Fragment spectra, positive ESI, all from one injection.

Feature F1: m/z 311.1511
(275.1291, 38) [C16H19O4+ (2 H2O lost)] (261.1125, 48) [C15H17O4+ (CH6O2 lost)] (247.1333, 22) [C15H19O3+ (CH2O2 + H2O lost)] (243.1017, 21) [C15H15O3+ (CH8O3 lost)]
(233.1179, 64) [C14H17O3+ (C2H6O3 lost)] (216.1100, 16) (215.1078, 100) [C14H15O2+ (C2H8O4 lost)] (205.1226, 17) [C13H17O2+ (C3H6O4 lost)]
(187.1142, 25) (152.9461, 17)
ID: Ion C16H23O6+, likely [M+H]+ of C16H22O6; structure open. RT 6.0 min.

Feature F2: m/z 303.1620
(194.1261, 6) (193.1230, 45) [C12H17O2+ (*CC(C)C(C)Cc1ccc(O)c(O)c1)] (176.1158, 3) (175.1124, 23) [C12H15O+ (C6H8O3 lost)]
(151.0751, 4) [C9H11O2+ (*C(C)Cc1ccc(O)c(O)c1)] (137.0602, 7) [C8H9O2+ (C10H14O2 lost)] (133.0649, 7) [C9H9O+ (C9H14O3 lost)] (124.0480, 10)
(123.0447, 100) [C7H7O2+ (*Cc1ccc(O)c(O)c1)]
ID: C18H22O4, seen as [M+H]+. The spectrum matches Nordihydroguaiaretic acid, CC(Cc1ccc(O)c(O)c1)C(C)Cc1ccc(O)c(O)c1 (MSI level 2). RT 7.7 min.

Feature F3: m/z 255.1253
(255.1227, 3) [C13H19O5+ (precursor)] (224.1003, 4) (223.0961, 30) [C12H15O4+ (CH4O lost)] (195.0995, 2)
(182.0894, 12) (181.0863, 100) [C10H13O3+ (C3H6O2 lost)]
ID: Ion C13H19O5+, likely [M+H]+ of C13H18O5; structure open. RT 6.9 min.

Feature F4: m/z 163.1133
(163.1122, 100) [C11H15O+ (precursor)] (158.1534, 1) (136.0831, 6) (135.0807, 59) [C9H11O+ (C2H4 lost)]
(116.0059, 1) (108.0527, 5) (107.0495, 59) [C7H7O+ (C4H8 lost)] (84.9597, 3)
(81.0169, 2) (79.0213, 2)
ID: The ion is C11H15O+. RT 7.0 min.
Possible structures for C11H16O2 [M+H-H2O]+ (probability): 1-(4-ethoxyphenyl)propan-1-ol, CCOc1ccc(C(O)CC)cc1 (0.18) | something else (0.82)

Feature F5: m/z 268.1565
(268.1530, 4) [C14H22NO4+ (precursor)] (265.1804, 3) (237.1322, 14) (236.1284, 93) [C13H18NO3+ (CH4O lost)]
(209.1377, 17) (208.1335, 100) [C12H18NO2+ (C2H4O2 lost)] (204.1027, 9) [C12H14NO2+ (C2H8O2 lost)] (177.1128, 5)
(176.1077, 31) [C11H14NO+ (C3H8O3 lost)] (101.0598, 20) [C5H9O2+ (C9H13NO2 lost)]
ID: Ion C14H22NO4+, likely [M+H]+ of C14H21NO4; structure open. RT 7.1 min.

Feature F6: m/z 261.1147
(261.1117, 31) [C15H17O4+ (precursor)] (244.1044, 4) (243.1008, 26) [C15H15O3+ (H2O lost)] (190.0578, 12)
(189.0547, 100) [C11H9O3+ (C4H8O lost)] (187.0391, 2) (177.0541, 3) (131.0491, 4)
ID: The ion is C15H17O4+. RT 6.6 min.

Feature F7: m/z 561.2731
(528.4968, 7) (416.2126, 27) (415.2102, 92) [C24H31O6+ (C6H10O4 lost)] (398.2024, 32)
(397.2002, 100) [C24H29O5+ (C6H12O5 lost)] (380.1882, 7) (379.1894, 27) [C24H27O4+ (C6H14O6 lost)] (361.1791, 9)
(351.1906, 6) (257.1537, 20) [C17H21O2+]
ID: Ion C30H41O10+, likely [M+H]+ of C30H40O10; structure open. Class: Steroids and steroid derivatives. RT 6.5 min.

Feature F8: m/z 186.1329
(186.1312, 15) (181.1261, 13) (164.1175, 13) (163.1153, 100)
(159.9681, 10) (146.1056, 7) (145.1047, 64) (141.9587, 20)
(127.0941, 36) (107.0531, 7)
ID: Unassigned. RT 6.2 min.

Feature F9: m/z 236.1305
(236.1283, 67) [C13H18NO3+ (precursor)] (233.1060, 4) (233.0826, 6) (209.1391, 18)
(208.1328, 100) [C12H18NO2+ (CO lost)] (180.9863, 16) (177.1105, 7) (176.1072, 39) [C11H14NO+ (C2H4O2 lost)]
(162.9734, 28) (101.0604, 44) [C5H9O2+ (C8H9NO lost)]
ID: The ion is C13H18NO3+. RT 7.0 min.

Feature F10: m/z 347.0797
(347.0769, 100) [C17H15O8+ (precursor)] (333.0570, 2) (332.0523, 11) [C16H12O8+•] (331.0450, 3) [C16H11O8+ (CH4 lost)]
(317.0291, 1) [C15H9O8+ (C2H6 lost)] (315.0484, 1) (314.0420, 4) [C16H10O7+•] (297.0392, 2) [C16H9O6+ (CH6O2 lost)]
(289.0346, 2) [C14H9O7+ (C3H6O lost)] (286.0510, 1)
ID: Ion C17H15O8+, likely [M+H]+ of C17H14O8; structure open. RT 6.2 min.
Possible structures for C17H14O8 [M+H]+ (probability): Axillarin, COc1c(O)cc2oc(-c3ccc(O)c(O)c3)c(OC)c(=O)c2c1O (0.30) | something else (0.70)

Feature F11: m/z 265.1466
(263.1284, 26) (261.1174, 34) (247.1319, 65) (229.1226, 100) [C15H17O2+ (2 H2O lost)]
(219.1381, 34) [C14H19O2+ (CH2O2 lost)] (201.1278, 82) [C14H17O+ (CH2O2 + H2O lost)] (187.1122, 22) [C13H15O+ (C2H6O3 lost)] (183.1347, 43)
(173.1310, 26) (159.1173, 32) [C12H15+ (C3H6O4 lost)]
ID: The ion is C15H21O4+. RT 5.9 min.

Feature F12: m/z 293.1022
(293.0995, 55) [C13H18NaO6+ (precursor)] (291.1580, 4) (254.1112, 3) (253.1063, 8)
(213.1002, 3) (212.1006, 18) (211.0965, 100) [C11H15O4+ (C2H3NaO2 lost)] (196.0735, 14) [C10H12O4+•]
ID: Ion C13H18NaO6+, likely [M+Na]+ of C13H18O6; structure open. Another ion of the same compound would help confirm this. RT 5.8 min.

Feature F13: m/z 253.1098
(251.1243, 8) (234.1577, 6) (233.1545, 27) (215.1438, 16)
(212.1003, 8) (211.0972, 100) [C11H15O4+ (C2H2O lost)] (196.0733, 13) [C10H12O4+•] (187.1480, 8)
(173.1328, 11) (121.1012, 21) [C9H13+ (C4H4O5 lost)]
ID: The ion is C13H17O5+. RT 5.8 min.
Possible structures for C13H18O6 [M+H-H2O]+ (probability): COc1cc(CCC(=O)O)c(OC)c(OC)c1OC (in silico) (0.08) | COc1cc(OC)c(OC)c(CCC(=O)O)c1OC (in silico) (0.04) | COc1cc(OC)c(OC)c(OC)c1CCC(=O)O (in silico) (0.03) | something else (0.85)

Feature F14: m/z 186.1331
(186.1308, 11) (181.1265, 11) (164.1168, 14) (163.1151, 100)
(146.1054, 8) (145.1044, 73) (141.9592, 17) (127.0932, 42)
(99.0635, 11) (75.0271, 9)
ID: No annotation. RT 6.5 min.

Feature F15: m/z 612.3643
(612.3596, 100) [C29H50N5O9+ (precursor)] (500.2753, 10) (499.2765, 37) [C23H39N4O8+ (C6H11NO lost)] (481.2643, 11) [C23H37N4O7+ (C6H13NO2 lost)]
(471.2809, 14) [C22H39N4O7+ (C7H11NO2 lost)] (386.1975, 9) (358.2020, 6) [C21H28NO4+] (289.1385, 19)
(199.1459, 11) (114.0542, 6)
ID: C29H49N5O9, [M+H]+: Destruxin Ed1 or an isomer (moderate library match). CCC(C)C1NC(=O)C2CCCN2C(=O)C(CC(O)CO)OC(=O)CCNC(=O)C(C)N(C)C(=O)C(C(C)C)N(C)C1=O. RT 6.2 min.

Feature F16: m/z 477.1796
(472.2496, 4) (403.1404, 11) [C21H23O8+ (C3H6O2 lost)] (391.0713, 7) (373.0614, 7)
(240.0961, 5) (239.0908, 36) [C12H15O5+] (222.0818, 8) (221.0811, 100) [C12H13O4+]
(180.9869, 4) (162.9727, 5)
ID: The ion is C24H29O10+. RT 5.8 min.

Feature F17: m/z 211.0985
(211.0969, 100) [C11H15O4+ (precursor)] (197.0776, 8) (196.0741, 71) [C10H12O4+•] (181.0503, 17) [C9H9O4+ (C2H6 lost)]
(179.1059, 8) (166.0621, 7) (161.0941, 5) (149.0593, 8) [C9H9O2+ (C2H6O2 lost)]
(137.0598, 5) [C8H9O2+ (C3H6O2 lost)] (123.0816, 5) [C8H11O+ (C3H4O3 lost)]
ID: The ion is C11H15O4+. RT 5.8 min.
Possible structures for C11H16O5 [M+H-H2O]+ (probability): (2,3,4,5-tetramethoxyphenyl)methanol, COc1cc(CO)c(OC)c(OC)c1OC (0.30) | (2,3,4,6-tetramethoxyphenyl)methanol, COc1cc(OC)c(OC)c(OC)c1CO (0.26) | something else (0.44)

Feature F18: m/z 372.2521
(369.0576, 12) (291.1579, 21) (273.0733, 12) (255.1699, 31) [C13H23N2O3+ (C5H11NO2 lost)]
(232.9547, 10) (231.1699, 100) [C11H23N2O3+ (C7H11NO2 lost)] (163.0386, 13) [C9H7O3+] (142.0869, 11) [C7H12NO2+]
(114.0909, 42) [C6H12NO+] (86.0972, 93) [C5H12N+]
ID: Ion C18H34N3O5+, likely [M+H]+ of C18H33N3O5; structure open. RT 6.2 min.

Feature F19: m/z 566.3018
(566.2952, 17) [C30H40N5O6+ (precursor)] (350.1484, 13) (305.1690, 20) (304.1661, 100) [C16H22N3O3+]
(288.1419, 18) (287.1395, 88) [C16H19N2O3+] (263.1389, 21) [C14H19N2O3+] (235.1448, 28) [C13H19N2O2+]
(159.0921, 83) [C10H11N2+] (136.0760, 27) [C8H10NO+]
ID: Ion C30H40N5O6+, likely [M+H]+ of C30H39N5O6; structure open. RT 5.8 min.
Possible structures for C30H39N5O6 [M+H]+ (probability): CC(C)C(N)C(=O)NC(Cc1ccc(O)cc1)C(=O)NC(Cc1c[nH]c2ccccc12)C(=O)NC(C(=O)O)C(C)C (in silico) (0.19) | something else (0.81)

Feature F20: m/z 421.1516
(421.1488, 15) [C21H25O9+ (precursor)] (390.1257, 14) (389.1230, 57) [C20H21O8+ (CH4O lost)] (331.0799, 8)
(244.0895, 15) (243.0869, 100) [C11H15O6+ (C10H10O3 lost)] (226.0792, 6) (225.0765, 44) [C11H13O5+ (C10H12O4 lost)]
(167.0347, 11) [C8H7O4+] (165.0557, 7) [C9H9O3+]
ID: C21H24O9, seen as [M+H]+. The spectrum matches methyl 3,5-dimethoxy-2-[5-methoxy-6-(2-methoxypropyl)-4-oxopyran-3-carbonyl]benzoate, COC(=O)c1cc(OC)cc(OC)c1C(=O)c1coc(CC(C)OC)c(OC)c1=O (MSI level 2). RT 7.5 min.

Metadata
Mass spectrometer: Maxis II HD Bruker q-TOF
Preparation in this study: Natural product library plate 15 injected at 5 or 10 uL; Bruker Maxis II HD q-TOF, data-dependent MS/MS with varied filtering windows.
Run details: material: NIH natural products library plate 15; method: filtering window 10 Da
Dataset: Filtering window from 0.5 to 10 Da - NIH natural products plate 15
MassIVE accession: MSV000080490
